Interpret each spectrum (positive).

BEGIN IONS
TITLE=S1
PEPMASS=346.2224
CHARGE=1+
99.044 6 C5H7O2+
102.091 43 C5H12NO+
123.117 10 C9H15+
145.050 5 C6H9O4+
152.057 12
189.076 9 C8H13O5+
206.102 14 C8H16NO5+
246.134 55 C11H20NO5+
247.137 4
346.222 100 precursor
END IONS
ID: Likely formula C17H31NO6 ([M+H]+, ion C17H32NO6+). RT 0.7 min.
Candidates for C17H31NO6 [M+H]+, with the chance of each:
CC1(C)CC(O)CC(C)(C)N1CCOC(=O)CCC(=O)OCCO (in silico), p=16%
COC(=O)CC(OCCN1C(C)(C)CC(O)CC1(C)C)C(=O)OC, p=3%
none of these, p=81%

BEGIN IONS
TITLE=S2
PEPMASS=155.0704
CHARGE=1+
72.937 9
81.070 6 C6H9+ (C2H2O3 lost)
95.049 100 C6H7O+ (C2H4O2 lost)
109.028 7 C6H5O2+ (C2H6O lost)
109.065 10 C7H9O+ (CH2O2 lost)
113.060 9 C6H9O2+ (C2H2O lost)
113.964 25
131.974 15
137.060 6 C8H9O2+ (H2O lost)
155.070 36 precursor
END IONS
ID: The ion is C8H11O3+. RT 0.7 min.

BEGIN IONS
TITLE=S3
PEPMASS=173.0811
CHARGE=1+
67.054 13 C5H7+
95.049 100 C6H7O+ (C2H6O3 lost)
99.044 16 C5H7O2+ (C3H6O2 lost)
109.065 13 C7H9O+ (CH2O2 + H2O lost)
109.101 14
113.060 25 C6H9O2+ (C2H4O2 lost)
149.940 17
155.070 12 C8H11O3+ (H2O lost)
156.011 95
173.079 13 precursor
END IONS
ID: The ion is C8H13O4+. RT 0.8 min.

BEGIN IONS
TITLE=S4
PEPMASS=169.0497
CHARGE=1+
79.054 15 C6H7+ (C2H2O4 lost)
81.034 6 C5H5O+ (C3H4O3 lost)
95.049 7 C6H7O+ (C2H2O3 lost)
109.028 14 C6H5O2+ (C2H4O2 lost)
123.044 27 C7H7O2+ (CH2O2 lost)
123.080 5
141.055 11 C7H9O3+ (CO lost)
151.039 14 C8H7O3+ (H2O lost)
151.075 5
169.050 100 precursor
END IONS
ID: Likely formula C8H8O4 ([M+H]+, ion C8H9O4+). RT 0.8 min.
Candidates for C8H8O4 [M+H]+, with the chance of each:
Norcantharidin, O=C1OC(=O)C2C3CCC(O3)C12, p=9%
5,7,9-trioxatricyclo[6.3.0.02,6]undec-10-en-4-one, O=C1CC2C(O1)OC1OC=CC12, p=4%
none of these, p=87%

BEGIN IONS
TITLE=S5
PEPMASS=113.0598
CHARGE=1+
67.054 36 C5H7+ (CH2O2 lost)
69.034 22 C4H5O+ (C2H4O lost)
71.049 38 C4H7O+ (C2H2O lost)
72.937 15
79.054 7
85.065 11 C5H9O+ (CO lost)
90.948 8
95.049 29 C6H7O+ (H2O lost)
96.081 7
113.060 100 precursor
END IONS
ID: The ion is C6H9O2+. RT 0.8 min.
Candidates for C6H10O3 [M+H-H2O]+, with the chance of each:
(Hydroxyethyl)methacrylate, C=C(C)C(=O)OCCO, p=14%
none of these, p=86%

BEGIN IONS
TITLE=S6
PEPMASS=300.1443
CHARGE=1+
86.060 13 C4H8NO+
87.044 21 C4H7O2+
97.029 9 C5H5O2+
98.060 34 C5H8NO+
100.076 17 C5H10NO+
104.071 11 C4H10NO2+
116.071 17 C5H10NO2+
168.102 40 C9H14NO2+
186.113 98 C9H16NO3+
300.144 100 precursor
END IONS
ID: The ion is C14H22NO6+. RT 0.8 min.

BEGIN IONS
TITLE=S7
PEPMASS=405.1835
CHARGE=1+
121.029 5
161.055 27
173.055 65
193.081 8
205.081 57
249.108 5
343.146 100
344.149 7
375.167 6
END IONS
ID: No annotation. RT 0.8 min.

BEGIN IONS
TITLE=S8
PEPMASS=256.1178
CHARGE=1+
89.060 37 C4H9O2+
100.076 25
121.029 16 C7H5O2+
133.086 26 C6H13O3+
179.070 26 C10H11O3+ (C2H7NO2 lost)
211.028 18
229.039 32
239.054 20
239.149 29
256.118 100 precursor
END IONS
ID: The ion is C12H18NO5+. RT 0.9 min.

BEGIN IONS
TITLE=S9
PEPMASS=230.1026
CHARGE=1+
72.081 82
86.096 71
116.071 100
121.028 48 C7H5O2+
139.039 47 C7H7O3+ (C3H9NO2 lost)
139.073 29
141.102 39
177.055 99 C10H9O3+ (2 H2O + NH3 lost)
195.065 37 C10H11O4+ (H2O + NH3 lost)
211.108 46
END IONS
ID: The ion is C10H16NO5+. RT 0.9 min.

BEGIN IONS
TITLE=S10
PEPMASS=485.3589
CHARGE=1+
84.081 4 C5H10N+
102.091 72 C5H12NO+
123.117 5 C9H15+
128.107 6 C7H14NO+
184.170 43 C11H22NO+
202.108 7 C9H16NO4+
302.196 11 C15H28NO5+
385.270 8 C20H37N2O5+
485.359 100 precursor
END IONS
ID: Likely formula C26H48N2O6 ([M+H]+, ion C26H49N2O6+). Likely class: Piperidines. RT 0.9 min.
Candidates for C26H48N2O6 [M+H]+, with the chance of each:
CC1(C)CC(OC(=O)CCC(=O)OC2CC(C)(C)N(CCO)C(C)(C)C2)CC(C)(C)N1CCO, p=49%
CCON1C(C)(C)CC(OC(=O)CCC(=O)OC2CC(C)(C)N(OCC)C(C)(C)C2)CC1(C)C, p=5%
none of these, p=46%

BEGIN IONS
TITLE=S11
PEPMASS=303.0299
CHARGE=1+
113.060 29 C6H9O2+
118.065 18 C8H8N+
130.065 15 C9H8N+
146.060 20 C9H8NO+
158.060 23 C10H8NO+
163.087 23 C9H11N2O+
219.032 19 C11H8ClN2O+ (CH5ClO2 lost)
255.009 17 C11H9Cl2N2O+ (CH4O2 lost)
273.019 100 C11H11Cl2N2O2+ (CH2O lost)
285.019 56 C12H11Cl2N2O2+ (H2O lost)
END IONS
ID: Likely formula C12H12Cl2N2O3 ([M+H]+, ion C12H13Cl2N2O3+). RT 0.9 min.

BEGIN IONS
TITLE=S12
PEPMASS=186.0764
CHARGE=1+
57.070 65 C4H9+
70.065 100 C4H8N+
81.070 52 C6H9+
85.028 35 C4H5O2+
102.055 57 C4H8NO2+ (C4H4O2 lost)
102.091 60 C5H12NO+ (C3O3 lost)
116.071 37 C5H10NO2+ (C3H2O2 lost)
121.101 47
140.071 78 C7H10NO2+ (CH2O2 lost)
167.107 33
END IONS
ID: The ion is C8H12NO4+. RT 0.9 min.

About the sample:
Organism: Alternaria
Acquired on: Q Exactive
Preparation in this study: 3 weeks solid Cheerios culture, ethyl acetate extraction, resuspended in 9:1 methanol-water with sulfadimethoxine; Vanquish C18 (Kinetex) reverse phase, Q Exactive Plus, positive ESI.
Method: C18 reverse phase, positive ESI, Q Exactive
Extract: ethyl acetate
Material: fungal culture extract
Time: 3 weeks
Study: Chemical and Genetic Fungal Diversity
Keywords: LCMS, ALTERNARIA
MassIVE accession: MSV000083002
